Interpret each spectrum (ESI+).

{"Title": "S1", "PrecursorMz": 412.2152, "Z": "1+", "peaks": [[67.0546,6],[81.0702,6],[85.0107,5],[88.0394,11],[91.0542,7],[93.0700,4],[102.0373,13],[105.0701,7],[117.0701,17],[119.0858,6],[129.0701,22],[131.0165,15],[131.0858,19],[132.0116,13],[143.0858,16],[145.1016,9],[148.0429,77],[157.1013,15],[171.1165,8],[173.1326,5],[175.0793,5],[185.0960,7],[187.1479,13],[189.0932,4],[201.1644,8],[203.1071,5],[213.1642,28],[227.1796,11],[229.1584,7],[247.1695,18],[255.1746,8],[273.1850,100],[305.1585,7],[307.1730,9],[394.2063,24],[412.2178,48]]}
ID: Ion formula C21H34NO5S+; adduct and structure open. (p = 0.99). Observed at 647 s. Energy setting: 32.
Annotated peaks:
  67.0546 = C5H7+
  81.0702 = C6H9+
  85.0107 = C4H5S+
  88.0394 = C3H6NO2+
  91.0542 = C7H7+
  93.0700 = C7H9+
  102.0373 = C4H8NS+
  105.0701 = C8H9+
  117.0701 = C9H9+
  119.0858 = C9H11+
  129.0701 = C10H9+
  131.0165 = C5H7O2S+
  131.0858 = C10H11+
  132.0116 = C4H6NO2S+
  143.0858 = C11H11+
  145.1016 = C11H13+
  148.0429 = C5H10NO2S+
  157.1013 = C12H13+
  171.1165 = C13H15+
  173.1326 = C13H17+
  175.0793 = C8H15O2S+
  185.0960 = C13H13O+
  187.1479 = C14H19+
  201.1644 = C15H21+
  203.1071 = C13H15O2+
  213.1642 = C16H21+
  227.1796 = C17H23+
  229.1584 = C16H21O+
  247.1695 = C16H23O2+
  255.1746 = C18H23O+
  273.1850 = C18H25O2+
  307.1730 = C18H27O2S+
  394.2063 = C21H32NO4S+ loss of H2O
  412.2178 = C21H34NO5S+ (precursor)

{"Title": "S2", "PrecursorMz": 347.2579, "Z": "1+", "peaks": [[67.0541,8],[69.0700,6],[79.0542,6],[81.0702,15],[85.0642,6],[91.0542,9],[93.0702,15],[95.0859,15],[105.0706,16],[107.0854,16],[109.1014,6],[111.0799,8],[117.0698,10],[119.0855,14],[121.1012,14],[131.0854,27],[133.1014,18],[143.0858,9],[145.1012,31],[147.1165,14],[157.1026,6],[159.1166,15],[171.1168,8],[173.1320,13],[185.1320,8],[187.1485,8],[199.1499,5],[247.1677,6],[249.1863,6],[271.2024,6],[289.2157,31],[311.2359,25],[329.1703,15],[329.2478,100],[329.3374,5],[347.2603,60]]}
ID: Ion formula C22H35O3+; adduct and structure open. (p = 1.00). Observed at 648 s. Energy setting: 32.
Annotated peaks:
  67.0541 = C5H7+
  69.0700 = C5H9+
  79.0542 = C6H7+
  81.0702 = C6H9+
  85.0642 = C5H9O+
  91.0542 = C7H7+
  93.0702 = C7H9+
  95.0859 = C7H11+
  105.0706 = C8H9+
  107.0854 = C8H11+
  109.1014 = C8H13+
  111.0799 = C7H11O+
  117.0698 = C9H9+
  119.0855 = C9H11+
  121.1012 = C9H13+
  131.0854 = C10H11+
  133.1014 = C10H13+
  143.0858 = C11H11+
  145.1012 = C11H13+
  147.1165 = C11H15+
  159.1166 = C12H15+
  171.1168 = C13H15+
  173.1320 = C13H17+
  185.1320 = C14H17+
  187.1485 = C14H19+
  289.2157 = C19H29O2+ loss of C3H6O
  329.2478 = C22H33O2+ loss of H2O
  347.2603 = C22H35O3+ (precursor)

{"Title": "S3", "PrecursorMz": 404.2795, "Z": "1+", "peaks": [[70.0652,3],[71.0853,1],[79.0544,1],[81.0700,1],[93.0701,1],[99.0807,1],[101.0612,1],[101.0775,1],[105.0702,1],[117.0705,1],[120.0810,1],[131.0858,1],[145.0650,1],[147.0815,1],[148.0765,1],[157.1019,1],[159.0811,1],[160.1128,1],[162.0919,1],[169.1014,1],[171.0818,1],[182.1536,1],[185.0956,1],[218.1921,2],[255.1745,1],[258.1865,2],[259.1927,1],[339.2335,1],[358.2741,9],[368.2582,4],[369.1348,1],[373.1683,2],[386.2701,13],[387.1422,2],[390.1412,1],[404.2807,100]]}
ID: C24H38NO4+; most likely C24H37NO4 as [M+H]+. No structure assigned. (p = 0.83). Observed at 649 s. Energy setting: 32.
Annotated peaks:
  70.0652 = C4H8N+
  71.0853 = C5H11+
  79.0544 = C6H7+
  81.0700 = C6H9+
  93.0701 = C7H9+
  99.0807 = C6H11O+
  105.0702 = C8H9+
  117.0705 = C9H9+
  120.0810 = C8H10N+
  131.0858 = C10H11+
  145.0650 = C10H9O+
  147.0815 = C10H11O+
  148.0765 = C9H10NO+
  157.1019 = C12H13+
  159.0811 = C11H11O+
  160.1128 = C11H14N+
  162.0919 = C10H12NO+
  169.1014 = C13H13+
  182.1536 = C11H20NO+
  185.0956 = C13H13O+
  255.1745 = C18H23O+
  258.1865 = C17H24NO+
  358.2741 = C23H36NO2+ loss of CH2O2
  368.2582 = C24H34NO2+ loss of 2 H2O
  386.2701 = C24H36NO3+ loss of H2O
  404.2807 = C24H38NO4+ (precursor)

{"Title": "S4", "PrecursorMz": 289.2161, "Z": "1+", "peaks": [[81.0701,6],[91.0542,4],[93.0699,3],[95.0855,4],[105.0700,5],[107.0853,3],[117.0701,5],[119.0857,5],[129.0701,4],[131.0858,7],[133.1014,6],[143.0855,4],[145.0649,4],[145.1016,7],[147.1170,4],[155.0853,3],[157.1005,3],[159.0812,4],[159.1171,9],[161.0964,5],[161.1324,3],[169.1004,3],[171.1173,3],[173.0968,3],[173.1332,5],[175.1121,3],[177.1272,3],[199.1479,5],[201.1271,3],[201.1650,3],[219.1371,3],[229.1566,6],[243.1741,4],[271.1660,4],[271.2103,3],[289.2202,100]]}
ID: Tentative: Dehydroepiandrosterone (C19H28O2, [M+H]+), CC12CCC3C(CC=C4CC(O)CCC43C)C1CCC2=O, or a close isomer. Class: Lipids and lipid-like molecules / Steroids and steroid derivatives. Possibly an in-source product of S2. Observed at 650 s. Energy setting: 32.
Annotated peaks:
  81.0701 = C6H9+
  91.0542 = C7H7+
  93.0699 = C7H9+
  95.0855 = C7H11+
  105.0700 = C8H9+
  107.0853 = C8H11+
  117.0701 = C9H9+
  119.0857 = C9H11+
  129.0701 = C10H9+
  131.0858 = C10H11+
  133.1014 = C10H13+
  143.0855 = C11H11+
  145.1016 = C11H13+
  147.1170 = C11H15+
  155.0853 = C12H11+
  157.1005 = C12H13+
  159.1171 = C12H15+
  171.1173 = C13H15+
  173.1332 = C13H17+
  199.1479 = C15H19+ loss of C4H10O2

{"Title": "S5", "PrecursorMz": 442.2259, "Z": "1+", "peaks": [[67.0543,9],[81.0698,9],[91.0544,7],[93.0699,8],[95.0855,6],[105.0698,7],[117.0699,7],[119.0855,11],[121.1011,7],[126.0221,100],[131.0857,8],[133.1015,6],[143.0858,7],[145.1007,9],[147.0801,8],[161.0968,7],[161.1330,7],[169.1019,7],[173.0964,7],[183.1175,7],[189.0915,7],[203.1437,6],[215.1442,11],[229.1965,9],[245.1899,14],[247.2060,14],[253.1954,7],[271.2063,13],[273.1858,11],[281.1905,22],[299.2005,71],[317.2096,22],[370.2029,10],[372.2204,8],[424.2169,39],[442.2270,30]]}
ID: Ion formula C22H36NO6S+; adduct and structure open. (p = 0.97). Observed at 653 s. Energy setting: 32.
Annotated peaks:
  67.0543 = C5H7+
  81.0698 = C6H9+
  91.0544 = C7H7+
  93.0699 = C7H9+
  95.0855 = C7H11+
  105.0698 = C8H9+
  117.0699 = C9H9+
  119.0855 = C9H11+
  121.1011 = C9H13+
  126.0221 = C2H8NO3S+
  131.0857 = C10H11+
  133.1015 = C10H13+
  143.0858 = C11H11+
  145.1007 = C11H13+
  147.0801 = C10H11O+
  161.0968 = C11H13O+
  161.1330 = C12H17+
  169.1019 = C13H13+
  173.0964 = C12H13O+
  183.1175 = C14H15+
  189.0915 = C12H13O2+
  203.1437 = C14H19O+
  215.1442 = C15H19O+
  245.1899 = C17H25O+
  247.2060 = C17H27O+
  253.1954 = C19H25+
  271.2063 = C19H27O+
  273.1858 = C18H25O2+
  281.1905 = C20H25O+
  299.2005 = C20H27O2+
  370.2029 = C22H28NO4+ loss of H8O2S
  372.2204 = C19H34NO4S+ loss of C3H2O2
  424.2169 = C22H34NO5S+ loss of H2O
  442.2270 = C22H36NO6S+ (precursor)

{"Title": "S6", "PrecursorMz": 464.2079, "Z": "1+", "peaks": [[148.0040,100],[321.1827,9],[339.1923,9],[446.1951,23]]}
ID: C22H35NNaO6S+; most likely C22H35NO6S as [M+Na]+. No structure assigned. (p = 0.97). Observed at 655 s. Energy setting: 32.
Annotated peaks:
  339.1923 = C20H28NaO3+

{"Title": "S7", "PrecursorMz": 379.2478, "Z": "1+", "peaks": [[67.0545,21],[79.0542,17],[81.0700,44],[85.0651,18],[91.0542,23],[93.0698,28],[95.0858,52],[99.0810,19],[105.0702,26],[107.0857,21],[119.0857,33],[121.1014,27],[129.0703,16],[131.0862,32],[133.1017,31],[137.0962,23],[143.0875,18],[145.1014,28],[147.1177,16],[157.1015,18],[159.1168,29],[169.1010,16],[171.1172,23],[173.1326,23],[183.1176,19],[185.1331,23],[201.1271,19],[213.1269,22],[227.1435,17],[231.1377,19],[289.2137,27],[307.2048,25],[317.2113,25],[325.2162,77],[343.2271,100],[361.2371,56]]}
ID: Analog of Ciprostene (CCCCCC(O)C=CC1C(O)CC2(C)CC(=CCCCC(=O)O)CC12); mass difference +13.9793, +O -H2. That gives C22H34O5 ([M+H]+). The link is tentative. Observed at 655 s. Energy setting: 32.
Annotated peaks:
  67.0545 = C5H7+
  79.0542 = C6H7+
  81.0700 = C6H9+
  91.0542 = C7H7+
  93.0698 = C7H9+
  95.0858 = C7H11+
  105.0702 = C8H9+
  107.0857 = C8H11+
  119.0857 = C9H11+
  121.1014 = C9H13+
  131.0862 = C10H11+
  133.1017 = C10H13+
  145.1014 = C11H13+
  147.1177 = C11H15+
  157.1015 = C12H13+
  159.1168 = C12H15+
  169.1010 = C13H13+
  171.1172 = C13H15+
  173.1326 = C13H17+
  183.1176 = C14H15+
  185.1331 = C14H17+
  201.1271 = C14H17O+
  325.2162 = C22H29O2+ loss of 3 H2O
  343.2271 = C22H31O3+ loss of 2 H2O
  361.2371 = C22H33O4+ loss of H2O

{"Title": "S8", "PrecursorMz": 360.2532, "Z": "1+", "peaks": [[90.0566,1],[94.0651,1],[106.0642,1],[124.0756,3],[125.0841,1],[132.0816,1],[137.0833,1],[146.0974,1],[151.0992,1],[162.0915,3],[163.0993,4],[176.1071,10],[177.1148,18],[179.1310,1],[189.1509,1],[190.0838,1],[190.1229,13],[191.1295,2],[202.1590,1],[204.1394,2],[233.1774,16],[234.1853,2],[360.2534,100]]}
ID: Ion formula C22H34NO3+; adduct and structure open. (p = 0.90). Observed at 661 s. Energy setting: 32.
Annotated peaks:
  94.0651 = C6H8N+
  124.0756 = C7H10NO+
  132.0816 = C9H10N+
  146.0974 = C10H12N+
  162.0915 = C10H12NO+
  163.0993 = C10H13NO+•
  176.1071 = C11H14NO+
  190.1229 = C12H16NO+
  202.1590 = C14H20N+
  204.1394 = C13H18NO+
  233.1774 = C15H23NO+•
  234.1853 = C15H24NO+
  360.2534 = C22H34NO3+ (precursor)

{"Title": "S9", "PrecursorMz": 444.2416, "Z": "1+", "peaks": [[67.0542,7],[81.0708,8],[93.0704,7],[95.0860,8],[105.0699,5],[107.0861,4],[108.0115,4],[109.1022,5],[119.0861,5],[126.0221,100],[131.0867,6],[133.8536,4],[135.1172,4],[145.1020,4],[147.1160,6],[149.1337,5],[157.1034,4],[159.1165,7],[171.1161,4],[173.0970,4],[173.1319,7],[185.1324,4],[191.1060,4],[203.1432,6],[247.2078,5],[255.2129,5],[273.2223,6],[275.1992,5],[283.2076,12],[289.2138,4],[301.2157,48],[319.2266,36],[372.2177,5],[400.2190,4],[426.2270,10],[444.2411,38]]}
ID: Ion formula C22H38NO6S+; adduct and structure open. (p = 0.93). Observed at 662 s. Energy setting: 32.
Annotated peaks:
  67.0542 = C5H7+
  81.0708 = C6H9+
  93.0704 = C7H9+
  95.0860 = C7H11+
  105.0699 = C8H9+
  107.0861 = C8H11+
  109.1022 = C8H13+
  119.0861 = C9H11+
  126.0221 = C2H8NO3S+
  135.1172 = C10H15+
  145.1020 = C11H13+
  147.1160 = C11H15+
  159.1165 = C12H15+
  171.1161 = C13H15+
  173.0970 = C12H13O+
  173.1319 = C13H17+
  185.1324 = C14H17+
  191.1060 = C12H15O2+
  203.1432 = C14H19O+
  273.2223 = C19H29O+
  301.2157 = C20H29O2+
  319.2266 = C20H31O3+
  372.2177 = C22H30NO4+ loss of H8O2S
  444.2411 = C22H38NO6S+ (precursor)

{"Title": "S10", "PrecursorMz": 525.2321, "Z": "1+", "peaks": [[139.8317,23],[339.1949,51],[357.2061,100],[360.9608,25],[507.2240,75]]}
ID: Formula C26H36O11 ([M+H]+), rings plus double bonds: 9. No structure assigned. Observed at 662 s. Energy setting: 32.
Annotated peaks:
  339.1949 = C22H27O3+
  357.2061 = C22H29O4+
  507.2240 = C26H35O10+ loss of H2O

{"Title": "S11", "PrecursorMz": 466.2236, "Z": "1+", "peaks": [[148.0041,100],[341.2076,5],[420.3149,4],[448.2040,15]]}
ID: C22H37NNaO6S+; most likely C22H37NO6S as [M+Na]+. No structure assigned. (p = 0.95). Observed at 664 s. Energy setting: 32.
Annotated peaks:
  148.0041 = C2H7NNaO3S+

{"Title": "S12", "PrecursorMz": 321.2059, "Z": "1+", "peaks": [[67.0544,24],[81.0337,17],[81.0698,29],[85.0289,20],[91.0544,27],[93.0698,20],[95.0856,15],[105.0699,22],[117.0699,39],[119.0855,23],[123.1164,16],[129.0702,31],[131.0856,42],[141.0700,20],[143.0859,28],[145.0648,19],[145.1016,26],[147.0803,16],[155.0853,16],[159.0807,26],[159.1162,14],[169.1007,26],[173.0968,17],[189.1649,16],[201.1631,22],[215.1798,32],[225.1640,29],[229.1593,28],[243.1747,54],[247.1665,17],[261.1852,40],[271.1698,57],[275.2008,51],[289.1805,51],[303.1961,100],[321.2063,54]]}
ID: Ion formula C19H29O4+; adduct and structure open. (p = 1.00). Observed at 670 s. Energy setting: 32.
Annotated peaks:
  67.0544 = C5H7+
  81.0337 = C5H5O+
  81.0698 = C6H9+
  85.0289 = C4H5O2+
  91.0544 = C7H7+
  93.0698 = C7H9+
  95.0856 = C7H11+
  105.0699 = C8H9+
  117.0699 = C9H9+
  119.0855 = C9H11+
  123.1164 = C9H15+
  129.0702 = C10H9+
  131.0856 = C10H11+
  141.0700 = C11H9+
  143.0859 = C11H11+
  145.0648 = C10H9O+
  145.1016 = C11H13+
  147.0803 = C10H11O+
  155.0853 = C12H11+
  159.0807 = C11H11O+
  159.1162 = C12H15+
  169.1007 = C13H13+
  173.0968 = C12H13O+
  189.1649 = C14H21+
  201.1631 = C15H21+
  215.1798 = C16H23+
  225.1640 = C17H21+ loss of C2H8O4
  229.1593 = C16H21O+ loss of C3H8O3
  243.1747 = C17H23O+ loss of C2H6O3
  261.1852 = C17H25O2+ loss of C2H4O2
  271.1698 = C18H23O2+ loss of CH6O2
  275.2008 = C18H27O2+ loss of CH2O2
  289.1805 = C18H25O3+ loss of CH4O
  303.1961 = C19H27O3+ loss of H2O
  321.2063 = C19H29O4+ (precursor)

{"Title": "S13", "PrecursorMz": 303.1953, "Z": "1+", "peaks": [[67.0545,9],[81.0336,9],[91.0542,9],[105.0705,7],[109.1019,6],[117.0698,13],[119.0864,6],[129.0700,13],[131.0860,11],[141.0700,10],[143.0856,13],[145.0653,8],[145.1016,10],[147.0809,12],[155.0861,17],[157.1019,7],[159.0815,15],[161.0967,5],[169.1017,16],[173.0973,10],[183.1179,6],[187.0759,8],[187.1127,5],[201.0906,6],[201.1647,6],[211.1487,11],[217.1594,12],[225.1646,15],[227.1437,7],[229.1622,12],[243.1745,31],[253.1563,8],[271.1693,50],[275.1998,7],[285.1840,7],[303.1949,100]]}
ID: Ion formula C19H27O3+; adduct and structure open. (p = 1.00) Co-elutes with S12, which gives this ion as a fragment: possibly formed in the source. Observed at 670 s. Energy setting: 32.
Annotated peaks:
  67.0545 = C5H7+
  81.0336 = C5H5O+
  91.0542 = C7H7+
  105.0705 = C8H9+
  109.1019 = C8H13+
  117.0698 = C9H9+
  119.0864 = C9H11+
  129.0700 = C10H9+
  131.0860 = C10H11+
  141.0700 = C11H9+
  143.0856 = C11H11+
  145.0653 = C10H9O+
  145.1016 = C11H13+
  147.0809 = C10H11O+
  155.0861 = C12H11+
  157.1019 = C12H13+
  159.0815 = C11H11O+
  161.0967 = C11H13O+
  169.1017 = C13H13+
  183.1179 = C14H15+
  187.0759 = C12H11O2+
  187.1127 = C13H15O+
  201.0906 = C13H13O2+
  201.1647 = C15H21+
  211.1487 = C16H19+ loss of C3H8O3
  217.1594 = C15H21O+ loss of C4H6O2
  225.1646 = C17H21+ loss of C2H6O3
  227.1437 = C16H19O+ loss of C3H8O2
  243.1745 = C17H23O+ loss of C2H4O2
  271.1693 = C18H23O2+ loss of CH4O
  303.1949 = C19H27O3+ (precursor)

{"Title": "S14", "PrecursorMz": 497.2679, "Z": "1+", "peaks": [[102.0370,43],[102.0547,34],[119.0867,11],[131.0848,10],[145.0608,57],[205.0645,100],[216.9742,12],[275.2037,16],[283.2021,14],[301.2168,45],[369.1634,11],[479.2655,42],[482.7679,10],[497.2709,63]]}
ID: Ion formula C25H41N2O6S+; adduct and structure open. Likely class: Carboxylic acids and derivatives. (p = 0.94). Observed at 672 s. Energy setting: 32.
Annotated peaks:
  102.0370 = C4H8NS+
  102.0547 = C4H8NO2+
  131.0848 = C10H11+
  145.0608 = C5H9N2O3+
  275.2037 = C15H31O2S+
  283.2021 = C15H27N2O3+
  301.2168 = C20H29O2+
  497.2709 = C25H41N2O6S+ (precursor)
Structure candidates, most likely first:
  10% LTD4, CCCCCC=CCC=CC=CC=CC(SCC(N)C(=O)NCC(=O)O)C(O)CCCC(=O)O as [M+H]+
  3% 14,15-HxA3-D(11S), CCCCCC(O)C(C=CC(O)CC=CCC=CCCCC(=O)O)SCC(N)C(=O)NCC(=O)O as [M+H-H2O]+
  87% something else

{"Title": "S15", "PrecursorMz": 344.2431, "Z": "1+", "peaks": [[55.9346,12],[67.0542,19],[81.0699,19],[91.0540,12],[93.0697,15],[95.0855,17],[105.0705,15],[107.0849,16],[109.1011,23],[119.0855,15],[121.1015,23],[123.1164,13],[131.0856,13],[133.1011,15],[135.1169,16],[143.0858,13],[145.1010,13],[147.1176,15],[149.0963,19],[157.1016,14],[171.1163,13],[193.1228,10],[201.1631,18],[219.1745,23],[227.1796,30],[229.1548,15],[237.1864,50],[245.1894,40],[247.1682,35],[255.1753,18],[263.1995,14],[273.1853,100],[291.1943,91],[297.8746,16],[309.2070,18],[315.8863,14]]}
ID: C18H34NO5+; most likely C18H30O5 as [M+NH4]+. No structure assigned. Likely class: Fatty Acyls. (p = 0.99). Observed at 676 s. Energy setting: 32.
Annotated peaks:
  67.0542 = C5H7+
  81.0699 = C6H9+
  91.0540 = C7H7+
  93.0697 = C7H9+
  95.0855 = C7H11+
  105.0705 = C8H9+
  107.0849 = C8H11+
  109.1011 = C8H13+
  119.0855 = C9H11+
  121.1015 = C9H13+
  123.1164 = C9H15+
  131.0856 = C10H11+
  133.1011 = C10H13+
  135.1169 = C10H15+
  143.0858 = C11H11+
  145.1010 = C11H13+
  147.1176 = C11H15+
  149.0963 = C10H13O+
  157.1016 = C12H13+
  171.1163 = C13H15+
  201.1631 = C15H21+
  219.1745 = C15H23O+
  227.1796 = C17H23+
  245.1894 = C17H25O+ loss of CH9NO4
  255.1753 = C18H23O+ loss of H11NO4
  273.1853 = C18H25O2+ loss of H9NO3
  309.2070 = C18H29O4+ loss of H2O + NH3

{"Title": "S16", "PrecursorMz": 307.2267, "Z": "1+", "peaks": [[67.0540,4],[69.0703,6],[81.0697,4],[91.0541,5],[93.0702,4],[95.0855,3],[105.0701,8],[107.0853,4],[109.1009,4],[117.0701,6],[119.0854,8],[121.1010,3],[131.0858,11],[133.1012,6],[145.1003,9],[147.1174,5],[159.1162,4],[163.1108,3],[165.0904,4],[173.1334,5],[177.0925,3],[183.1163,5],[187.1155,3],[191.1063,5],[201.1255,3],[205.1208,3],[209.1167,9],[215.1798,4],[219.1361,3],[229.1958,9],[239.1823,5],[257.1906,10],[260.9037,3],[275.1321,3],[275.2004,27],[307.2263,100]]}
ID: Ion formula C19H31O3+; adduct and structure open. (p = 1.00). Observed at 679 s. Energy setting: 32.
Annotated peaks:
  67.0540 = C5H7+
  69.0703 = C5H9+
  81.0697 = C6H9+
  91.0541 = C7H7+
  93.0702 = C7H9+
  95.0855 = C7H11+
  105.0701 = C8H9+
  107.0853 = C8H11+
  109.1009 = C8H13+
  117.0701 = C9H9+
  119.0854 = C9H11+
  121.1010 = C9H13+
  131.0858 = C10H11+
  133.1012 = C10H13+
  145.1003 = C11H13+
  147.1174 = C11H15+
  159.1162 = C12H15+
  165.0904 = C10H13O2+
  173.1334 = C13H17+
  191.1063 = C12H15O2+
  209.1167 = C12H17O3+ loss of C7H14
  215.1798 = C16H23+ loss of C3H8O3
  229.1958 = C17H25+ loss of C2H6O3
  257.1906 = C18H25O+ loss of CH6O2
  275.2004 = C18H27O2+ loss of CH4O
  307.2263 = C19H31O3+ (precursor)

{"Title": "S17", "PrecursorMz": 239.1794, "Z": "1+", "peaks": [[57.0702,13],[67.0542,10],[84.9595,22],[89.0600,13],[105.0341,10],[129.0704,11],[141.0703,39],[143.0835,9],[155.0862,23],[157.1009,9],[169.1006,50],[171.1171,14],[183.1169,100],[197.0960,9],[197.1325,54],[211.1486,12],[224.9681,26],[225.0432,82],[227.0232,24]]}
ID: Ion formula C18H23+; adduct and structure open. (p = 0.99). Observed at 679 s. Energy setting: 32.
Annotated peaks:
  57.0702 = C4H9+
  67.0542 = C5H7+
  129.0704 = C10H9+
  141.0703 = C11H9+ loss of C7H14
  155.0862 = C12H11+ loss of C6H12
  157.1009 = C12H13+ loss of C6H10
  169.1006 = C13H13+ loss of C5H10
  171.1171 = C13H15+ loss of C5H8
  183.1169 = C14H15+ loss of C4H8
  197.1325 = C15H17+ loss of C3H6
  211.1486 = C16H19+ loss of C2H4

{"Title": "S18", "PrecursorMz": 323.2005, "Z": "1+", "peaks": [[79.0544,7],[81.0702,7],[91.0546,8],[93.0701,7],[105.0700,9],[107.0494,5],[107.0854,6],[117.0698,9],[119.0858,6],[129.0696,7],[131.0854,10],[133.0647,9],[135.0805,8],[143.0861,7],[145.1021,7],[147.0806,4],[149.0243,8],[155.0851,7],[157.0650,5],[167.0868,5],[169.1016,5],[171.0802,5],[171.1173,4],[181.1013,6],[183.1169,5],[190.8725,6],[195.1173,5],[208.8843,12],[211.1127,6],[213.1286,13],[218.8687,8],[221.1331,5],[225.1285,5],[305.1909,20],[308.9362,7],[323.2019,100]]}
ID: Ion formula C22H27O2+; adduct and structure open. (p = 0.99). Observed at 680 s. Energy setting: 32.
Annotated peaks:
  79.0544 = C6H7+
  81.0702 = C6H9+
  91.0546 = C7H7+
  93.0701 = C7H9+
  105.0700 = C8H9+
  107.0494 = C7H7O+
  107.0854 = C8H11+
  117.0698 = C9H9+
  119.0858 = C9H11+
  129.0696 = C10H9+
  131.0854 = C10H11+
  133.0647 = C9H9O+
  135.0805 = C9H11O+
  143.0861 = C11H11+
  145.1021 = C11H13+
  147.0806 = C10H11O+
  155.0851 = C12H11+
  157.0650 = C11H9O+
  169.1016 = C13H13+
  171.0802 = C12H11O+
  171.1173 = C13H15+
  181.1013 = C14H13+
  183.1169 = C14H15+
  195.1173 = C15H15+
  211.1127 = C15H15O+
  221.1331 = C17H17+
  225.1285 = C16H17O+ loss of C6H10O
  305.1909 = C22H25O+ loss of H2O
  323.2019 = C22H27O2+ (precursor)

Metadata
MS platform: Thermo Q Exactive HF-X Orbitrap
Study design: Pilot study testing the feasibility of untargeted metabolomics on human seminal plasma from a cohort on environmental effects on sperm and development. Samples are grouped by semen quality and live birth outcome, alongside NIST plasma reference material and pooled QC samples.
Run type: pooled QC
This injection: material: Seminal plasma; chromatography: Reversed phase; Acquity UPLC HSS T3 C18 (100 x 2.1mm, 1.8um)
Title: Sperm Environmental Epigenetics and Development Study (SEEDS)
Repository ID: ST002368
